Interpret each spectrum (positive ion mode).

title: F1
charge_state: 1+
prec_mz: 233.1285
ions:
  173.1086: 100  # C11H13N2+ loss of C2H4O2
  201.1039: 52  # C12H13N2O+ loss of CH4O
  132.0688: 43
  131.0603: 19  # C8H7N2+ loss of C5H10O2
  233.1290: 12  # C13H17N2O2+ (precursor)
  174.1132: 9
  202.1063: 9
  145.0766: 8  # C9H9N2+ loss of C4H8O2
  133.0717: 5
  158.0870: 5
Result: Ion C13H17N2O2+, likely [M+H]+ of C13H16N2O2; structure open. tR 177 s.
Structure candidates for C13H16N2O2 [M+H]+, most likely first: methyl 5-(1H-benzimidazol-2-yl)pentanoate, COC(=O)CCCCc1nc2ccccc2[nH]1 13%; something else 87%

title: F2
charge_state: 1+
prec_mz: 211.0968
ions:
  211.0982: 100
  184.0883: 20  # C11H10N3+ loss of HCN
  194.0717: 17  # C12H8N3+ loss of NH3
  167.0598: 14  # C11H7N2+ loss of CH4N2
  195.0793: 8
  170.0712: 6  # C10H8N3+ loss of C2H3N
  193.0594: 4
  168.0670: 3
  183.0810: 3
  196.0775: 3
Result: Composition C12H11N4+; not identified further. Class: Diazanaphthalenes. tR 184 s.

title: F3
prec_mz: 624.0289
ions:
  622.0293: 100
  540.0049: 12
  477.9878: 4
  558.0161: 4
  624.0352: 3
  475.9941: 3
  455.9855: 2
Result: No confident match or formula. tR 189 s.

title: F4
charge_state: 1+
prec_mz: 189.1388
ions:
  132.0686: 100
  189.1397: 87  # C12H17N2+ (precursor)
  131.0616: 35  # C8H7N2+ loss of C4H10
  133.0702: 13
  145.0762: 11  # C9H9N2+ loss of C3H8
  119.0599: 6  # C7H7N2+ loss of C5H10
  159.0918: 4  # C10H11N2+ loss of C2H6
  69.9366: 4
  173.1088: 4  # C11H13N2+ loss of CH4
  147.1033: 4
Result: Ion C12H17N2+, likely [M+H]+ of C12H16N2; structure open. tR 205 s.
Structure candidates for C12H16N2 [M+H]+, most likely first: 2-pentyl-1H-benzimidazole, CCCCCc1nc2ccccc2[nH]1 30%; 2-(3-methylbutyl)-1H-benzimidazole, CC(C)CCc1nc2ccccc2[nH]1 6%; something else 64%

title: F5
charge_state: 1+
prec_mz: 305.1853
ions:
  255.1509: 100  # C16H19N2O+ loss of CH6O2
  132.0691: 40
  287.1772: 37  # C17H23N2O2+ loss of H2O
  131.0612: 21  # C8H7N2+ loss of C9H18O3
  227.1544: 20  # C15H19N2+ loss of C2H6O3
  133.0765: 17  # C8H9N2+ loss of C9H16O3
  145.0760: 17  # C9H9N2+ loss of C8H16O3
  256.1518: 14
  305.1871: 13  # C17H25N2O3+ (precursor)
  288.1768: 13
Result: Ion C17H25N2O3+, likely [M+H]+ of C17H24N2O3; structure open. tR 247 s.

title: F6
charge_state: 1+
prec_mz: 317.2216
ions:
  299.2134: 100  # C19H27N2O+ loss of H2O
  317.2234: 51  # C19H29N2O2+ (precursor)
  271.2169: 46  # C18H27N2+ loss of CH2O2
  300.2140: 21
  132.0683: 11
  272.2193: 11
  145.0766: 9  # C9H9N2+ loss of C10H20O2
  131.0613: 6  # C8H7N2+ loss of C11H22O2
  133.0741: 4
  301.2197: 3
Result: Ion C19H29N2O2+, likely [M+H]+ of C19H28N2O2; structure open. tR 277 s.
Structure candidates for C19H28N2O2 [M+H]+, most likely first: O=C(O)CCCCCCCCCCCc1nc2ccccc2[nH]1 (in silico) 22%; something else 78%

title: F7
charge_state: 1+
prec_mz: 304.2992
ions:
  212.2387: 100  # C14H30N+ loss of C7H8
  304.3019: 84  # C21H38N+ (precursor)
  91.0538: 28  # C7H7+
  213.2442: 17
  161.0760: 14
  189.1654: 13  # C14H21+ loss of C7H17N
  220.9807: 13
  244.9220: 12
  113.0654: 12
  109.0607: 11
Result: Composition C21H38N+; not identified further. tR 383 s.

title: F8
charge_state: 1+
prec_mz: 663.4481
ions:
  495.2684: 100  # C30H40O4P+ loss of C12H24
  551.3293: 80  # C34H48O4P+ loss of C8H16
  607.3909: 65  # C38H56O4P+ loss of C4H8
  439.2016: 60  # C26H32O4P+
  496.2629: 50
  268.9981: 32
  663.4476: 29  # C42H64O4P+ (precursor)
  622.0255: 23
  186.9950: 21
  383.1390: 20  # C22H24O4P+
Result: C42H63O4P, [M+H]+: Tris(2,4-di-tert-butylphenyl)phosphate or an isomer (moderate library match). CC(C)(C)c1ccc(OP(=O)(Oc2ccc(C(C)(C)C)cc2C(C)(C)C)Oc2ccc(C(C)(C)C)cc2C(C)(C)C)c(C(C)(C)C)c1. tR 530 s.

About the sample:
MS platform: impact
Sample: method: injection 20 uL; material: sea surface water; extract: carbon solid-phase filter
Data set: CAICE CARB C18 Aerosol Headspace Samples Maxis Impact LCMS Runs
